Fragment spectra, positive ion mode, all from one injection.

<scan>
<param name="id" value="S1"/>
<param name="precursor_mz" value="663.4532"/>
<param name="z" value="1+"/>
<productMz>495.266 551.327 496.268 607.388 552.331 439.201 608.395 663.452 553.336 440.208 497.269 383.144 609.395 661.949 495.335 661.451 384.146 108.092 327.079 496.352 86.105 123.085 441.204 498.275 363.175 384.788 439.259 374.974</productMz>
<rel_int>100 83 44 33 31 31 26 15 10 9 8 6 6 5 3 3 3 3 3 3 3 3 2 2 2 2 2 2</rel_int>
<ann>"C30H40O4P+" "C34H48O4P+" "" "C38H56O4P+ (C4H8 lost)" "" "C26H32O4P+" "" "C42H64O4P+ (precursor)" "" "" "" "" "" "" "" "" "" "" "" "" "" "" "" "" "" "" "" ""</ann>
</scan>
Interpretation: C42H63O4P, seen as [M+H]+. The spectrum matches Tris(2,4-di-tert-butylphenyl)phosphate, CC(C)(C)c1ccc(OP(=O)(Oc2ccc(C(C)(C)C)cc2C(C)(C)C)Oc2ccc(C(C)(C)C)cc2C(C)(C)C)c(C(C)(C)C)c1 (MSI level 2). Stereochemistry is not determined. Belongs to Organic acids and derivatives > Organic phosphoric acids and derivatives. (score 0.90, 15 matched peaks). Eluted at 610 s.

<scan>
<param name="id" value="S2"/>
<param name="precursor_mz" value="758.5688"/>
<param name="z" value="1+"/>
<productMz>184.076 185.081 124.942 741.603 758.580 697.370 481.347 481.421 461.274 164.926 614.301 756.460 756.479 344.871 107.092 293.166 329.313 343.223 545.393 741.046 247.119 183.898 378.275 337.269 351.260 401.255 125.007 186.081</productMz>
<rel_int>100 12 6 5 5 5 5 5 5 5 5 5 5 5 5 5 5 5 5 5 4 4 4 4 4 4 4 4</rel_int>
<ann>"" "" "" "" "" "" "C28H50O4P+" "" "" "" "" "" "" "" "" "" "" "C15H36O6P+" "" "" "" "" "C19H41NO4P+" "" "" "" "" ""</ann>
</scan>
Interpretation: Likely formula C42H80NO8P ([M+H]+, ion C42H81NO8P+). Class: Glycerophospholipids. Eluted at 486 s.

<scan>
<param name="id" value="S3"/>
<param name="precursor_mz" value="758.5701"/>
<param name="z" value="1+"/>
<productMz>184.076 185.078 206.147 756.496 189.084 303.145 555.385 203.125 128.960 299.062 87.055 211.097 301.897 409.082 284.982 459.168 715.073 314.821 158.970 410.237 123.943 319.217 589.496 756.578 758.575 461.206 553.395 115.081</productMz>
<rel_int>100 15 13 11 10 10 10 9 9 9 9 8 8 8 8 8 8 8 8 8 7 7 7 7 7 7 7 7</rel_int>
<ann>"" "" "" "" "" "" "" "" "" "" "" "C11H15O4+" "" "" "" "" "" "" "CH4O7P+" "" "" "" "" "" "C42H81NO8P+ (precursor)" "" "" ""</ann>
</scan>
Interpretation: Likely formula C42H80NO8P ([M+H]+, ion C42H81NO8P+). Class: Glycerophospholipids. Eluted at 664 s.

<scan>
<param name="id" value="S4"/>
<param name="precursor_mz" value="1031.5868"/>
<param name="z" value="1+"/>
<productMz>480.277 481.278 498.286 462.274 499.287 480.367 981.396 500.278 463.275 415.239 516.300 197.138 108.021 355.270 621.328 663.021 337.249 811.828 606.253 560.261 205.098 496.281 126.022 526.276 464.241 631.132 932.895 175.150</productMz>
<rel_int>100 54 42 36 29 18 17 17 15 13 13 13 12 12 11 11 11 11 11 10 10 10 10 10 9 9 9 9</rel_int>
<ann>"" "" "" "" "" "" "" "C32H38NO4+" "" "" "" "" "C6H4O2+•" "" "" "" "C19H33N2O3+" "" "C28H46O10S2+•" "" "C11H13N2O2+" "" "C2H8NO3S+" "" "" "" "" "C10H23S+"</ann>
</scan>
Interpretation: Composition C52H91N2O14S2+; not identified further. Class: Steroids and steroid derivatives. Eluted at 267 s.

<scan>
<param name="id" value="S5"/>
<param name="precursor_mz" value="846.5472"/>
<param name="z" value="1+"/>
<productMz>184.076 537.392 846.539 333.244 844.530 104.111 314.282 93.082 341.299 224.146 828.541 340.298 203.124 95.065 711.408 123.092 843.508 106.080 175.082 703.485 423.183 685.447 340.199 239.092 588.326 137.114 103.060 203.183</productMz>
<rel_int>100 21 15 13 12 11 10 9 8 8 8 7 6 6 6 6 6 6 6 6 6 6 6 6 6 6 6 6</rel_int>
<ann>"" "C28H58O7P+" "C44H81NO12P+ (precursor)" "C21H33O3+" "" "" "" "" "" "" "C44H79NO11P+ (H2O lost)" "" "" "" "" "" "" "" "" "" "" "C37H66O9P+" "C14H30NO8+" "C12H15O5+" "" "" "" ""</ann>
</scan>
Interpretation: Composition C44H81NO12P+; not identified further. Eluted at 470 s.

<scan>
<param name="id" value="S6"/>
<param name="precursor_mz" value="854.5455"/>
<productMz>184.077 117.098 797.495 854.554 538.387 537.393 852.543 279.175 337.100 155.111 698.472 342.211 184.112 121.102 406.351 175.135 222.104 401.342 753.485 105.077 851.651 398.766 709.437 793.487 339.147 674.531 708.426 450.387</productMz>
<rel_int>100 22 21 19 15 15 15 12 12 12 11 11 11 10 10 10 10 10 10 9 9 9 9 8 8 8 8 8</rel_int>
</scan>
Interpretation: No annotation. Eluted at 551 s.

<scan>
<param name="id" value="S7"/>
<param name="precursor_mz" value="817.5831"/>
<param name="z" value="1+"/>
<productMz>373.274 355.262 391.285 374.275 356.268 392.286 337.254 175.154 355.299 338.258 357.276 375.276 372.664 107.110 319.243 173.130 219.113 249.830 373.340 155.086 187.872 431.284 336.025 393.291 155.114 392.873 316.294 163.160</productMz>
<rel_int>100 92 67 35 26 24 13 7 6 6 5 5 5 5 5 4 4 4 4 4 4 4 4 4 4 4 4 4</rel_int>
<ann>"C24H37O3+" "C24H35O2+" "C24H39O4+" "" "" "" "C24H33O+" "" "C25H39O+" "" "" "" "" "" "C24H31+" "" "" "" "" "C12H11+" "" "" "" "" "" "" "" ""</ann>
</scan>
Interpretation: Composition C48H81O10+; not identified further. Class: Steroids and steroid derivatives. Eluted at 318 s.

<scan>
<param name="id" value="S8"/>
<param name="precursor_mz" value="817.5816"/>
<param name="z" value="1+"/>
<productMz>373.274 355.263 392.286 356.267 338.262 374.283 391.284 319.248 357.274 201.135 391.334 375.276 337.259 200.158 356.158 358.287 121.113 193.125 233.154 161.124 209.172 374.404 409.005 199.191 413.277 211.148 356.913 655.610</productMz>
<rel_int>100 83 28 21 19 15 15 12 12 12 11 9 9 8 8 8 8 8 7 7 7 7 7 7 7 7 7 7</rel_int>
<ann>"C24H37O3+" "C24H35O2+" "" "" "C24H34O+•" "C24H38O3+•" "C24H39O4+" "C17H35O5+" "" "" "C29H43+" "" "C17H37O6+" "" "" "" "" "" "C15H21O2+" "" "" "" "" "" "" "C16H19+" "" ""</ann>
</scan>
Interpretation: Composition C48H81O10+; not identified further. Eluted at 319 s.

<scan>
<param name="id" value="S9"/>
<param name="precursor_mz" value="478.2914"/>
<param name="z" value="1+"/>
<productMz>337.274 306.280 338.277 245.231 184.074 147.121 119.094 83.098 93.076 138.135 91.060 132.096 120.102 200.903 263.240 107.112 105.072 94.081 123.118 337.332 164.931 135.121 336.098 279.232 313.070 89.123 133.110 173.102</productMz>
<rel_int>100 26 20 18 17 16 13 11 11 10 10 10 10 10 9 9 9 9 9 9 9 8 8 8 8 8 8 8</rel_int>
<ann>"C21H37O3+" "C20H36NO+" "" "" "" "" "" "" "" "" "" "" "C5H14NO2+" "" "" "" "" "" "" "" "" "" "" "C18H31O2+" "" "" "" ""</ann>
</scan>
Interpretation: Composition C23H45NO7P+; not identified further. Class: Glycerophospholipids. Eluted at 387 s.

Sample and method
Species: Mus musculus
MS platform: maXis
Sex: female
Genotype: germ free
Extract: ethanol-water (9:1)
Method: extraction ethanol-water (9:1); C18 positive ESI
Health: healthy
Study: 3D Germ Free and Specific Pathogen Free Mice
